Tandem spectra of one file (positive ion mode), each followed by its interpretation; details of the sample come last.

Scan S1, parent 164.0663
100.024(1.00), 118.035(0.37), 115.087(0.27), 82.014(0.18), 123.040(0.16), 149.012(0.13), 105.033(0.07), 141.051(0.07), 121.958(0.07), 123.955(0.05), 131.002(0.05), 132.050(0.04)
Not annotated. RT 5.5 min.

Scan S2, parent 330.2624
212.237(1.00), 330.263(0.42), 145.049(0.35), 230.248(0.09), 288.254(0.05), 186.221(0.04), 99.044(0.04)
Ion C18H36NO4+, likely [M+H]+ of C18H35NO4; structure open. RT 5.5 min.
Fragment ions: 145.049: C6H9O4+; 212.237: C14H30N+; 230.248: C14H32NO+; 288.254: C16H34NO3+; 330.263: C18H36NO4+ (precursor)

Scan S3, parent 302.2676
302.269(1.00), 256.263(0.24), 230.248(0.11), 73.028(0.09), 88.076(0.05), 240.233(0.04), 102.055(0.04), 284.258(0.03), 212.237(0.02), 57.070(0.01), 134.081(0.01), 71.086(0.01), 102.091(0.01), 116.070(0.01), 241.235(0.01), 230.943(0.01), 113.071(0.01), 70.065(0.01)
Ion C17H36NO3+, likely [M+H]+ of C17H35NO3; structure open. RT 5.5 min.
Fragment ions: 57.070: C4H9+; 71.086: C5H11+; 73.028: C3H5O2+; 88.076: C4H10NO+; 102.055: C4H8NO2+; 102.091: C5H12NO+; 116.070: C5H10NO2+; 134.081: C5H12NO3+; 212.237: C14H30N+; 230.248: C14H32NO+; 240.233: C15H30NO+; 256.263: C16H34NO+; 284.258: C17H34NO2+; 302.269: C17H36NO3+ (precursor)

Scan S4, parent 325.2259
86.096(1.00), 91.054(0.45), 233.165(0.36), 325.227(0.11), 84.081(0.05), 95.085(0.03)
The ion is C21H29N2O+. Class: Carboxylic acids and derivatives. RT 5.5 min.
Fragment ions: 84.081: C5H10N+; 86.096: C5H12N+; 91.054: C7H7+; 233.165: C14H21N2O+; 325.227: C21H29N2O+ (precursor)

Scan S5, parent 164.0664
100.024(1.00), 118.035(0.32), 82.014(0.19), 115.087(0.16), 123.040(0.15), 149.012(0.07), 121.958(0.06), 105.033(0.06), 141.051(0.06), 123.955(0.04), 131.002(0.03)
Unknown. RT 5.6 min.

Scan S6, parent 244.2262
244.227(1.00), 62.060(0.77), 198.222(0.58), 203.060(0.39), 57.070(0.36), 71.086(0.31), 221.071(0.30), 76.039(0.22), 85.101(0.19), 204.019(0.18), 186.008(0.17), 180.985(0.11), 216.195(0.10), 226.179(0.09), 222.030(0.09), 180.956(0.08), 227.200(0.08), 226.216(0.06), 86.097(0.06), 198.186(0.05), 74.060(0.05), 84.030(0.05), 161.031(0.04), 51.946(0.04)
Lipid: NAE 12:0 (C14H29NO2, [M+H]+). Branching and the place of the chain on the backbone are not determined. RT 5.6 min.
Fragment ions: 57.070: C4H9+; 62.060: C2H8NO+; 71.086: C5H11+; 74.060: C3H8NO+; 76.039: C2H6NO2+; 85.101: C6H13+; 198.186: C12H24NO+; 198.222: C13H28N+; 216.195: C12H26NO2+; 226.216: C14H28NO+; 227.200: C14H27O2+; 244.227: C14H30NO2+ (precursor)

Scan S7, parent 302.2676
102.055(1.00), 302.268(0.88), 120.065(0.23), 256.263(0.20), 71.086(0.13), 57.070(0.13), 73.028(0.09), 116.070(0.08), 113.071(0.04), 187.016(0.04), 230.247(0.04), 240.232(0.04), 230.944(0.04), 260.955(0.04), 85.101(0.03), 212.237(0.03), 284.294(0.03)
Ion C17H36NO3+, likely [M+H]+ of C17H35NO3; structure open. RT 5.6 min.
Fragment ions: 57.070: C4H9+; 71.086: C5H11+; 73.028: C3H5O2+; 102.055: C4H8NO2+; 116.070: C5H10NO2+; 120.065: C4H10NO3+; 230.247: C14H32NO+; 256.263: C16H34NO+; 302.268: C17H36NO3+ (precursor)

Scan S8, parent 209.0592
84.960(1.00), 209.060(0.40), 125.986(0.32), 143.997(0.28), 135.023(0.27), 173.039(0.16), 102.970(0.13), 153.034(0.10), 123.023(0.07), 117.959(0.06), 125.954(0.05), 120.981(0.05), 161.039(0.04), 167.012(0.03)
No annotation. RT 5.6 min.

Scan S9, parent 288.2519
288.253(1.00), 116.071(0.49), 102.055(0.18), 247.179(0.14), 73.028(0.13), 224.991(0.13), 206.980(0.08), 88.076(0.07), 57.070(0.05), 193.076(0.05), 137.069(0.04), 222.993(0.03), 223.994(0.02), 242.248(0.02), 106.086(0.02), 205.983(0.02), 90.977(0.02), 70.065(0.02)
Ion C16H34NO3+, likely [M+H]+ of C16H33NO3; structure open. RT 5.6 min.
Fragment ions: 57.070: C4H9+; 73.028: C3H5O2+; 88.076: C4H10NO+; 102.055: C4H8NO2+; 106.086: C4H12NO2+; 116.071: C5H10NO2+; 242.248: C15H32NO+; 288.253: C16H34NO3+ (precursor)
Possible structures for C16H33NO3 [M+H]+ (probability): 0.11 2-(dodecylamino)-3-hydroxybutanoic acid, CCCCCCCCCCCCNC(C(=O)O)C(C)O; 0.08 Lauryl diethanolamide, CCCCCCCCCCCC(=O)N(CCO)CCO; 0.81 something else

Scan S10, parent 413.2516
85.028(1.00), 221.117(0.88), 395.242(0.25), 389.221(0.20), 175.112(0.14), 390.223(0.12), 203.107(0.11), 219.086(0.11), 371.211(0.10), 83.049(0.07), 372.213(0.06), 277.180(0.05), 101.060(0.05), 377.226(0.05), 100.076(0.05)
Best ion formula, uncertain: C22H37O7+. RT 5.7 min.
Fragment ions: 83.049: C5H7O+; 85.028: C4H5O2+; 101.060: C5H9O2+; 175.112: C12H15O+; 203.107: C13H15O2+; 219.086: C9H15O6+; 221.117: C13H17O3+; 277.180: C17H25O3+; 395.242: C22H35O6+

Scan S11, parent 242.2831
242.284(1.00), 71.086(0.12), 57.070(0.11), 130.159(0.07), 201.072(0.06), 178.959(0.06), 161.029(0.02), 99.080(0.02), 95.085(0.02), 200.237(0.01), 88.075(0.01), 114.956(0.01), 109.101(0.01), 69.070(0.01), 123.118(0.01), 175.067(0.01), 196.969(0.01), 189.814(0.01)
The ion is C16H36N+. Class: Organonitrogen compounds. RT 5.7 min.
Fragment ions: 57.070: C4H9+; 69.070: C5H9+; 71.086: C5H11+; 130.159: C8H20N+; 200.237: C13H30N+; 242.284: C16H36N+ (precursor)

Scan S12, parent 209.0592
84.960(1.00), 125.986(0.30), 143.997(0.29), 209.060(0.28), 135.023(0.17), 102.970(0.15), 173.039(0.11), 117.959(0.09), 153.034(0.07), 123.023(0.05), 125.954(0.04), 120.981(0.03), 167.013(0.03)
No confident match or formula. RT 5.8 min.

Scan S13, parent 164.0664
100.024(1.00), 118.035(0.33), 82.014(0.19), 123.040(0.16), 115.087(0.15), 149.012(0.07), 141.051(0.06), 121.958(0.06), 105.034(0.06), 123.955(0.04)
No annotation. RT 5.8 min.

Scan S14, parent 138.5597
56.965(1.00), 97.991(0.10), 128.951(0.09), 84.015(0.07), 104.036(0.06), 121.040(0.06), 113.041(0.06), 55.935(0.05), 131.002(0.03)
No confident match or formula. RT 5.9 min.

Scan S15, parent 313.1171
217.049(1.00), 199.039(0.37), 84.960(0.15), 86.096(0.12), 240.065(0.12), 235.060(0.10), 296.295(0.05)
Ion C17H17N2O4+; neutral C17H16N2O4, RDBE 11; structure open. RT 5.9 min.
Fragment ions: 199.039: C12H7O3+; 217.049: C12H9O4+; 240.065: C14H10NO3+

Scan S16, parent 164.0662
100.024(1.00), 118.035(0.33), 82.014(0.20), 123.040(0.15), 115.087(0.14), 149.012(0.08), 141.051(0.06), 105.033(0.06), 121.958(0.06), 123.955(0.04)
No annotation. RT 6.0 min.

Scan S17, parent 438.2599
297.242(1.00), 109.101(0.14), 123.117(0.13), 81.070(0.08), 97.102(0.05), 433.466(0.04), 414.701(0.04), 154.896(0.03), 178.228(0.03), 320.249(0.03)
LPE 15:1, C20H40NO7P, [M+H]+; lysophosphatidylethanolamine by its class-specific fragments. RT 6.1 min.
Fragment ions: 81.070: C6H9+; 97.102: C7H13+; 109.101: C8H13+; 123.117: C9H15+; 297.242: C18H33O3+

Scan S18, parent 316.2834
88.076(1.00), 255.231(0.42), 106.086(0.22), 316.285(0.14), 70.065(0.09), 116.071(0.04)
Ion C18H38NO3+, likely [M+H]+ of C18H37NO3; structure open. Class: Fatty Acyls. RT 6.1 min.
Fragment ions: 70.065: C4H8N+; 88.076: C4H10NO+; 106.086: C4H12NO2+; 255.231: C16H31O2+; 316.285: C18H38NO3+ (precursor)
Possible structures for C18H37NO3 [M+H]+ (probability): 0.51 N,N-bis(2-hydroxyethyl)tetradecanamide, CCCCCCCCCCCCCC(=O)N(CCO)CCO; 0.49 something else

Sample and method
Organism or sample type: Elephas maximus
Mass spectrometer: Q Exactive
Material: feces
Method: LC-MS/MS, Q Exactive, DDA
Extract: 50% methanol
Data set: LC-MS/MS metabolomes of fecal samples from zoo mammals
